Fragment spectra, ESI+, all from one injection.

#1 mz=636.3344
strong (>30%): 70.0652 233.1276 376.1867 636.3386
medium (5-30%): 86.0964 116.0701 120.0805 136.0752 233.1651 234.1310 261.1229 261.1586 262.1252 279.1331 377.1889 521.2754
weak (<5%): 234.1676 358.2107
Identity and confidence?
Likely formula C34H45N5O7 ([M+H]+, ion C34H46N5O7+). Retention 345 s.
Peaks: 70.0652 C4H8N+; 86.0964 C5H12N+; 116.0701 C5H10NO2+; 120.0805 C8H10N+; 136.0752 C8H10NO+; 233.1276 C13H17N2O2+; 233.1651 C14H21N2O+; 261.1229 C14H17N2O3+; 261.1586 C15H21N2O2+; 279.1331 C14H19N2O4+; 358.2107 C20H28N3O3+; 376.1867 C19H26N3O5+; 521.2754 C29H37N4O5+; 636.3386 C34H46N5O7+ precursor
Ranked candidates for C34H45N5O7 [M+H]+: CCC(C)C(NC(=O)C(N)Cc1ccccc1)C(=O)N1CCCC1C(=O)NC(Cc1ccc(O)cc1)C(=O)N1CCCC1C(=O)O (in silico): 7%; CC(C)CC(NC(=O)C(N)Cc1ccccc1)C(=O)N1CCCC1C(=O)NC(Cc1ccc(O)cc1)C(=O)N1CCCC1C(=O)O (in silico): 3%; not listed: 90%

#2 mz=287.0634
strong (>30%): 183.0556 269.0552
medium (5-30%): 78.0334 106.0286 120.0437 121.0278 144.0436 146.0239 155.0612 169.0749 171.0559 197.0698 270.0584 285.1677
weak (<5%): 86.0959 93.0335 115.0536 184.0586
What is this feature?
Likely formula C14H10N2O5 ([M+H]+, ion C14H11N2O5+). Retention 344 s.
Peaks: 78.0334 C5H4N+; 93.0335 C6H5O+; 106.0286 C6H4NO+; 115.0536 C9H7+; 120.0437 C7H6NO+; 121.0278 C7H5O2+; 144.0436 C9H6NO+; 155.0612 C10H7N2+; 169.0749 C11H9N2+; 171.0559 C10H7N2O+; 183.0556 C11H7N2O+; 197.0698 C12H9N2O+ loss of C2H2O4; 269.0552 C14H9N2O4+ loss of H2O

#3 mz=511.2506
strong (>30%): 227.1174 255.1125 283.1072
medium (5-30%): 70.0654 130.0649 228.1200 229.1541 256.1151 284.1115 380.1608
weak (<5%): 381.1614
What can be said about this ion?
Likely formula C27H34N4O6 ([M+H]+, ion C27H35N4O6+). Retention 421 s.
Peaks: 70.0654 C4H8N+; 130.0649 C9H8N+; 227.1174 C14H15N2O+; 229.1541 C11H21N2O3+; 255.1125 C15H15N2O2+; 283.1072 C16H15N2O3+; 380.1608 C21H22N3O4+

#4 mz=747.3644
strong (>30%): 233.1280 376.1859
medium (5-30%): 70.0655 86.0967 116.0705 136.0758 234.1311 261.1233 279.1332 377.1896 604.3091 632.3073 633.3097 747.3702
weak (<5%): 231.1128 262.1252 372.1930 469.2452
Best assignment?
Likely formula C39H50N6O9 ([M+H]+, ion C39H51N6O9+). Class: Polypeptides. Retention 407 s.
Peaks: 70.0655 C4H8N+; 86.0967 C5H12N+; 116.0705 C5H10NO2+; 136.0758 C8H10NO+; 233.1280 C13H17N2O2+; 261.1233 C14H17N2O3+; 279.1332 C14H19N2O4+; 376.1859 C19H26N3O5+; 632.3073 C34H42N5O7+; 747.3702 C39H51N6O9+ precursor
Ranked candidates for C39H50N6O9 [M+H]+: CC(C)CC(NC(=O)C(Cc1ccccc1)NC(=O)C1CCC(=O)N1)C(=O)N1CCCC1C(=O)NC(Cc1ccc(O)cc1)C(=O)N1CCCC1C(=O)O (in silico): 16%; not listed: 84%

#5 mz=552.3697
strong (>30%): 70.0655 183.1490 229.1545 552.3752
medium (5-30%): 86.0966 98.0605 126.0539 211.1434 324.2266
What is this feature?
Likely formula C28H49N5O6 ([M+H]+, ion C28H50N5O6+). Class: Carboxylic acids and derivatives. Retention 381 s.
Peaks: 70.0655 C4H8N+; 86.0966 C5H12N+; 98.0605 C5H8NO+; 126.0539 C6H8NO2+; 183.1490 C10H19N2O+; 211.1434 C11H19N2O2+; 229.1545 C11H21N2O3+; 324.2266 C17H30N3O3+; 552.3752 C28H50N5O6+ precursor
Ranked candidates for C28H49N5O6 [M+H]+: CC(C)CC(N)C(=O)N1CCCC1C(=O)NC(CC(C)C)C(=O)N1CCCC1C(=O)NC(CC(C)C)C(=O)O: 33%; CCC(C)C(N)C(=O)N1CCCC1C(=O)NC(C(=O)N1CCCC1C(=O)NC(C(=O)O)C(C)CC)C(C)CC (in silico): 10%; not listed: 57%

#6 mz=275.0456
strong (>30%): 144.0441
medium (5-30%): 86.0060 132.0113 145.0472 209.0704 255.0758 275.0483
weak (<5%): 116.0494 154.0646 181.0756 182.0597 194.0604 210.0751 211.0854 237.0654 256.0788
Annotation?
Likely formula C13H10N2O3S ([M+H]+, ion C13H11N2O3S+). Retention 404 s.
Peaks: 86.0060 C3H4NS+; 116.0494 C8H6N+; 132.0113 C4H6NO2S+; 144.0441 C9H6NO+; 182.0597 C12H8NO+ loss of CH3NO2S; 209.0704 C13H9N2O+ loss of H2O2S; 211.0854 C13H11N2O+ loss of O2S; 275.0483 C13H11N2O3S+ precursor
Ranked candidates for C13H10N2O3S [M+H]+: Indolokine A4, O=C(C1=NC(C(=O)O)CS1)c1c[nH]c2ccccc12: 49%; not listed: 51%

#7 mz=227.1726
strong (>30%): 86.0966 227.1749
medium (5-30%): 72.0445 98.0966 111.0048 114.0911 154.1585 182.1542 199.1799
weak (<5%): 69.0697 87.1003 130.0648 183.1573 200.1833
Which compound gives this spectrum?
The ion is C12H23N2O2+. Class: Carboxylic acids and derivatives. Retention 351 s.
Peaks: 72.0445 C3H6NO+; 86.0966 C5H12N+; 98.0966 C6H12N+; 114.0911 C6H12NO+; 154.1585 C10H20N+ loss of C2H3NO2; 182.1542 C11H20NO+ loss of CH3NO; 199.1799 C11H23N2O+ loss of CO; 227.1749 C12H23N2O2+ precursor

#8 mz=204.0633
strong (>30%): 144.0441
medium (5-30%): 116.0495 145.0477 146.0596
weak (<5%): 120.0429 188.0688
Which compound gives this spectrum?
The ion is C11H10NO3+. Retention 380 s.
Peaks: 116.0495 C8H6N+ loss of C3H4O3; 144.0441 C9H6NO+ loss of C2H4O2; 146.0596 C9H8NO+ loss of C2H2O2

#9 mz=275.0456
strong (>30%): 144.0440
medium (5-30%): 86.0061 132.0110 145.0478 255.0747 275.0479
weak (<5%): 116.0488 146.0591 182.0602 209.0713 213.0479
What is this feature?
Likely formula C13H10N2O3S ([M+H]+, ion C13H11N2O3S+). Retention 422 s.
Peaks: 86.0061 C3H4NS+; 132.0110 C4H6NO2S+; 144.0440 C9H6NO+; 275.0479 C13H11N2O3S+ precursor
Ranked candidates for C13H10N2O3S [M+H]+: Indolokine A4, O=C(C1=NC(C(=O)O)CS1)c1c[nH]c2ccccc12: 49%; not listed: 51%

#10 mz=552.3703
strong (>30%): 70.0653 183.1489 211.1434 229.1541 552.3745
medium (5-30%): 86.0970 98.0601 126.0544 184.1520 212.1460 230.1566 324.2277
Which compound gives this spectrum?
Likely formula C28H49N5O6 ([M+H]+, ion C28H50N5O6+). Class: Carboxylic acids and derivatives. Retention 383 s.
Peaks: 70.0653 C4H8N+; 86.0970 C5H12N+; 98.0601 C5H8NO+; 126.0544 C6H8NO2+; 183.1489 C10H19N2O+; 211.1434 C11H19N2O2+; 229.1541 C11H21N2O3+; 324.2277 C17H30N3O3+; 552.3745 C28H50N5O6+ precursor
Ranked candidates for C28H49N5O6 [M+H]+: CC(C)CC(N)C(=O)N1CCCC1C(=O)NC(CC(C)C)C(=O)N1CCCC1C(=O)NC(CC(C)C)C(=O)O: 23%; CCC(C)C(N)C(=O)N1CCCC1C(=O)NC(C(=O)N1CCCC1C(=O)NC(C(=O)O)C(C)CC)C(C)CC (in silico): 8%; not listed: 69%

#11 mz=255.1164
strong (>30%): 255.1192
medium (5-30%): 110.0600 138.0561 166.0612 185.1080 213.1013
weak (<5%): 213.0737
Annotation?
No confident match or formula. Retention 385 s.

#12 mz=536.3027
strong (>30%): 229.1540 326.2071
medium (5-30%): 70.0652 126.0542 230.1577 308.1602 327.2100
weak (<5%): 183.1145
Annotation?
Likely formula C26H41N5O7 ([M+H]+, ion C26H42N5O7+). Retention 381 s.
Peaks: 70.0652 C4H8N+; 126.0542 C6H8NO2+; 229.1540 C11H21N2O3+; 308.1602 C15H22N3O4+; 326.2071 C16H28N3O4+
Ranked candidates for C26H41N5O7 [M+H]+: CC(C)CC(NC(=O)C1CCCN1C(=O)C1CCCN1C(=O)C(NC(=O)C1CCC(=O)N1)C(C)C)C(=O)O (in silico): 8%; CCC(C)C(NC(=O)C1CCCN1C(=O)C1CCCN1C(=O)C(NC(=O)C1CCC(=O)N1)C(C)C)C(=O)O (in silico): 5%; not listed: 87%

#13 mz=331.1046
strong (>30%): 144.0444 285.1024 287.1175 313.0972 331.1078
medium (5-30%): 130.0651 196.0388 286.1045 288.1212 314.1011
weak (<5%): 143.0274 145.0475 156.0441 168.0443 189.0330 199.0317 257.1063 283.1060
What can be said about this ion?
Likely formula C20H14N2O3 ([M+H]+, ion C20H15N2O3+). Retention 388 s.
Peaks: 130.0651 C9H8N+; 144.0444 C9H6NO+; 257.1063 C18H13N2+ loss of C2H2O3; 285.1024 C19H13N2O+ loss of CH2O2; 287.1175 C19H15N2O+ loss of CO2; 313.0972 C20H13N2O2+ loss of H2O; 331.1078 C20H15N2O3+ precursor

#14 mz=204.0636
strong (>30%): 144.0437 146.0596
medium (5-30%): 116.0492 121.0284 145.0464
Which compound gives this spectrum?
Likely formula C11H9NO3 ([M+H]+, ion C11H10NO3+). Retention 377 s.
Peaks: 116.0492 C8H6N+ loss of C3H4O3; 121.0284 C7H5O2+ loss of C4H5NO; 144.0437 C9H6NO+ loss of C2H4O2; 146.0596 C9H8NO+ loss of C2H2O2
Ranked candidates for C11H9NO3 [M+H]+: COC(=O)C(=O)c1c[nH]c2ccccc12: 12%; not listed: 88%

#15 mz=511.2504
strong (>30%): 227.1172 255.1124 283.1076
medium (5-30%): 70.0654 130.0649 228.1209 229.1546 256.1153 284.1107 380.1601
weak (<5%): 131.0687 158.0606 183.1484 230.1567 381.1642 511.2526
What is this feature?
Likely formula C27H34N4O6 ([M+H]+, ion C27H35N4O6+). Retention 422 s.
Peaks: 70.0654 C4H8N+; 130.0649 C9H8N+; 227.1172 C14H15N2O+; 229.1546 C11H21N2O3+; 255.1124 C15H15N2O2+; 283.1076 C16H15N2O3+; 380.1601 C21H22N3O4+; 511.2526 C27H35N4O6+ precursor

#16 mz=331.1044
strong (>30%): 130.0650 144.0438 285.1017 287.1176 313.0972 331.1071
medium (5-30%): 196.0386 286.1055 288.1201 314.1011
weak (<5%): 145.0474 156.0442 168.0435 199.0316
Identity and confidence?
Likely formula C20H14N2O3 ([M+H]+, ion C20H15N2O3+). Retention 387 s.
Peaks: 130.0650 C9H8N+; 144.0438 C9H6NO+; 156.0442 C10H6NO+; 285.1017 C19H13N2O+ loss of CH2O2; 287.1176 C19H15N2O+ loss of CO2; 313.0972 C20H13N2O2+ loss of H2O; 331.1071 C20H15N2O3+ precursor

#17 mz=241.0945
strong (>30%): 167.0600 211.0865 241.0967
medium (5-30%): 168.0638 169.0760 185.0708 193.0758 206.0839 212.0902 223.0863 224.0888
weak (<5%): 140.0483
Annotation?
Likely formula C14H12N2O2 ([M+H]+, ion C14H13N2O2+). Retention 396 s.
Peaks: 167.0600 C11H7N2+ loss of C3H6O2; 169.0760 C11H9N2+ loss of C3H4O2; 185.0708 C11H9N2O+ loss of C3H4O; 193.0758 C13H9N2+ loss of CH4O2; 206.0839 C14H10N2+•; 211.0865 C13H11N2O+ loss of CH2O; 223.0863 C14H11N2O+ loss of H2O; 241.0967 C14H13N2O2+ precursor
Ranked candidates for C14H12N2O2 [M+H]+: 3-hydroxy-1-(9H-pyrido[3,4-b]indol-1-yl)propan-1-one, O=C(CCO)c1nccc2c1[nH]c1ccccc12 (in silico): 19%; not listed: 81%

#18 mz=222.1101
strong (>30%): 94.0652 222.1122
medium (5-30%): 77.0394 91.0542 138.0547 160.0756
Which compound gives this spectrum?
Likely formula C12H15NO3 ([M+H]+, ion C12H16NO3+). Class: Benzene and substituted derivatives. Retention 381 s.
Peaks: 77.0394 C6H5+; 91.0542 C7H7+; 94.0652 C6H8N+; 138.0547 C7H8NO2+ loss of C5H8O; 160.0756 C10H10NO+ loss of C2H6O2; 222.1122 C12H16NO3+ precursor

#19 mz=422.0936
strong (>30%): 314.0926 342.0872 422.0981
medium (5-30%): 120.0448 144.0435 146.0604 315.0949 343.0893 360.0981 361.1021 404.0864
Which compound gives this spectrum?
Not annotated. Retention 408 s.

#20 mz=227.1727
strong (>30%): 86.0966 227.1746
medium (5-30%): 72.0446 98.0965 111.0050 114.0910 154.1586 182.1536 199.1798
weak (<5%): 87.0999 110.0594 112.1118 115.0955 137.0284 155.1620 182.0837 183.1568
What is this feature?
The ion is C12H23N2O2+. Class: Carboxylic acids and derivatives. Retention 354 s.
Peaks: 72.0446 C3H6NO+; 86.0966 C5H12N+; 98.0965 C6H12N+; 114.0910 C6H12NO+; 154.1586 C10H20N+ loss of C2H3NO2; 182.1536 C11H20NO+ loss of CH3NO; 199.1798 C11H23N2O+ loss of CO; 227.1746 C12H23N2O2+ precursor

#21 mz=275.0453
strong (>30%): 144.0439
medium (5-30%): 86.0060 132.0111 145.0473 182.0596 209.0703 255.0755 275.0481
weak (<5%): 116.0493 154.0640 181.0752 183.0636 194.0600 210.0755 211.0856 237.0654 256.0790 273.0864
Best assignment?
Likely formula C13H10N2O3S ([M+H]+, ion C13H11N2O3S+). Retention 407 s.
Peaks: 86.0060 C3H4NS+; 116.0493 C8H6N+; 132.0111 C4H6NO2S+; 144.0439 C9H6NO+; 182.0596 C12H8NO+ loss of CH3NO2S; 209.0703 C13H9N2O+ loss of H2O2S; 211.0856 C13H11N2O+ loss of O2S; 275.0481 C13H11N2O3S+ precursor
Ranked candidates for C13H10N2O3S [M+H]+: Indolokine A4, O=C(C1=NC(C(=O)O)CS1)c1c[nH]c2ccccc12: 49%; not listed: 51%

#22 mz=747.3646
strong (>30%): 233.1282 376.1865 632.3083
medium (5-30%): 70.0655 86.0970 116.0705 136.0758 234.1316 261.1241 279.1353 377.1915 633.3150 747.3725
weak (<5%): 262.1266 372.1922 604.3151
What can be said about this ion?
Likely formula C39H50N6O9 ([M+H]+, ion C39H51N6O9+). Class: Polypeptides. Retention 424 s.
Peaks: 70.0655 C4H8N+; 86.0970 C5H12N+; 116.0705 C5H10NO2+; 136.0758 C8H10NO+; 233.1282 C13H17N2O2+; 261.1241 C14H17N2O3+; 279.1353 C15H15N6+; 372.1922 C20H26N3O4+; 376.1865 C19H26N3O5+; 632.3083 C34H42N5O7+; 747.3725 C39H51N6O9+ precursor
Ranked candidates for C39H50N6O9 [M+H]+: CC(C)CC(NC(=O)C(Cc1ccccc1)NC(=O)C1CCC(=O)N1)C(=O)N1CCCC1C(=O)NC(Cc1ccc(O)cc1)C(=O)N1CCCC1C(=O)O (in silico): 16%; not listed: 84%

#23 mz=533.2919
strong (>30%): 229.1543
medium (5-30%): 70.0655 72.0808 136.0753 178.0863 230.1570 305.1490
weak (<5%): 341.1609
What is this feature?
Likely formula C27H40N4O7 ([M+H]+, ion C27H41N4O7+). Class: Carboxylic acids and derivatives. Retention 373 s.
Peaks: 70.0655 C4H8N+; 72.0808 C4H10N+; 136.0753 C8H10NO+; 178.0863 C10H12NO2+; 229.1543 C11H21N2O3+; 305.1490 C16H21N2O4+

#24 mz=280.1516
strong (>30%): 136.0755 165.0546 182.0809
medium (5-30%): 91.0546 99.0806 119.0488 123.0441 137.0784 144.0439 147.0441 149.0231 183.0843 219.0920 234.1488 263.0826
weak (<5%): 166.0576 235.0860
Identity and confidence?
C15H21NO4, [M+H]+, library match (level 2). SMILES CCCCCC(=O)NC(Cc1ccc(O)cc1)C(=O)O. Retention 364 s.
Peaks: 91.0546 C7H7+ benzyl/tropylium; 99.0806 C6H11O+; 119.0488 C8H7O+; 123.0441 C7H7O2+; 136.0755 C8H10NO+ tyrosine immonium; 147.0441 C9H7O2+; 165.0546 C9H9O3+; 182.0809 C9H12NO3+ loss of C6H10O; 234.1488 C14H20NO2+ loss of CH2O2

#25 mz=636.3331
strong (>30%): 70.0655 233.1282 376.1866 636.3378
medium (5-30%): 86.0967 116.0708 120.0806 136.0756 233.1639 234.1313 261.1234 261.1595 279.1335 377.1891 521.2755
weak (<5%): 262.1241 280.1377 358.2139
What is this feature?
Likely formula C34H45N5O7 ([M+H]+, ion C34H46N5O7+). Retention 345 s.
Peaks: 70.0655 C4H8N+; 86.0967 C5H12N+; 116.0708 C5H10NO2+; 120.0806 C8H10N+; 136.0756 C8H10NO+; 233.1282 C13H17N2O2+; 233.1639 C14H21N2O+; 261.1234 C14H17N2O3+; 261.1595 C15H21N2O2+; 279.1335 C14H19N2O4+; 376.1866 C19H26N3O5+; 521.2755 C29H37N4O5+; 636.3378 C34H46N5O7+ precursor
Ranked candidates for C34H45N5O7 [M+H]+: CCC(C)C(NC(=O)C(N)Cc1ccccc1)C(=O)N1CCCC1C(=O)NC(Cc1ccc(O)cc1)C(=O)N1CCCC1C(=O)O (in silico): 7%; CC(C)CC(NC(=O)C(N)Cc1ccccc1)C(=O)N1CCCC1C(=O)NC(Cc1ccc(O)cc1)C(=O)N1CCCC1C(=O)O (in silico): 3%; not listed: 90%

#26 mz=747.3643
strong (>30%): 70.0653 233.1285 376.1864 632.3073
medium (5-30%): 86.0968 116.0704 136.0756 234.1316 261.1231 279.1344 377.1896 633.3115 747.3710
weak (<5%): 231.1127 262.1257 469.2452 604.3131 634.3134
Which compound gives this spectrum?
Likely formula C39H50N6O9 ([M+H]+, ion C39H51N6O9+). Class: Polypeptides. Retention 408 s.
Peaks: 70.0653 C4H8N+; 86.0968 C5H12N+; 116.0704 C5H10NO2+; 136.0756 C8H10NO+; 233.1285 C13H17N2O2+; 261.1231 C14H17N2O3+; 376.1864 C19H26N3O5+; 632.3073 C34H42N5O7+; 747.3710 C39H51N6O9+ precursor
Ranked candidates for C39H50N6O9 [M+H]+: CC(C)CC(NC(=O)C(Cc1ccccc1)NC(=O)C1CCC(=O)N1)C(=O)N1CCCC1C(=O)NC(Cc1ccc(O)cc1)C(=O)N1CCCC1C(=O)O (in silico): 16%; not listed: 84%

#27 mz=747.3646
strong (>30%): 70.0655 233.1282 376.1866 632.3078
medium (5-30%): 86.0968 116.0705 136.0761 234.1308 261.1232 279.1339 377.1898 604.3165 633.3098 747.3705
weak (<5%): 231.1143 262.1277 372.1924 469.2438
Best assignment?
Likely formula C39H50N6O9 ([M+H]+, ion C39H51N6O9+). Class: Polypeptides. Retention 422 s.
Peaks: 70.0655 C4H8N+; 86.0968 C5H12N+; 116.0705 C5H10NO2+; 136.0761 C8H10NO+; 233.1282 C13H17N2O2+; 261.1232 C14H17N2O3+; 376.1866 C19H26N3O5+; 604.3165 C38H42N3O4+; 632.3078 C34H42N5O7+; 747.3705 C39H51N6O9+ precursor
Ranked candidates for C39H50N6O9 [M+H]+: CC(C)CC(NC(=O)C(Cc1ccccc1)NC(=O)C1CCC(=O)N1)C(=O)N1CCCC1C(=O)NC(Cc1ccc(O)cc1)C(=O)N1CCCC1C(=O)O (in silico): 16%; not listed: 84%

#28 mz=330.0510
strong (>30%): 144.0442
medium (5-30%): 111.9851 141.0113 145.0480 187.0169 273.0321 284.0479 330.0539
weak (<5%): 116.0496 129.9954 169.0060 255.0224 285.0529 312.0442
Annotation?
The ion is C15H12N3O4S+. Class: Carboxylic acids and derivatives. Retention 424 s.
Peaks: 111.9851 C4H2NOS+; 141.0113 C5H5N2OS+; 144.0442 C9H6NO+; 255.0224 C13H7N2O2S+ loss of C2H5NO2; 273.0321 C13H9N2O3S+ loss of C2H3NO; 284.0479 C14H10N3O2S+ loss of CH2O2; 330.0539 C15H12N3O4S+ precursor

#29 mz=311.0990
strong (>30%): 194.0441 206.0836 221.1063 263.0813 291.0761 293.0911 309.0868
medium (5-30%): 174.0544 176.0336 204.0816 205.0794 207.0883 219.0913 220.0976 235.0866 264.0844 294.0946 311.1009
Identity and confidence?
Likely formula C17H14N2O4 ([M+H]+, ion C17H15N2O4+). Retention 382 s.
Peaks: 174.0544 C10H8NO2+; 176.0336 C9H6NO3+; 194.0441 C9H8NO4+; 204.0816 C15H10N+; 206.0836 C14H10N2+•; 219.0913 C15H11N2+ loss of C2H4O4; 221.1063 C15H13N2+ loss of C2H2O4; 235.0866 C15H11N2O+ loss of C2H4O3; 263.0813 C16H11N2O2+ loss of CH4O2; 293.0911 C17H13N2O3+ loss of H2O; 311.1009 C17H15N2O4+ precursor

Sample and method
Organism or sample type: Burkholderia
Acquired on: impact
This injection: time: 48 h; extract: ethyl acetate; medium: LB
Title: Burkholderia trimethoprim LB
Repository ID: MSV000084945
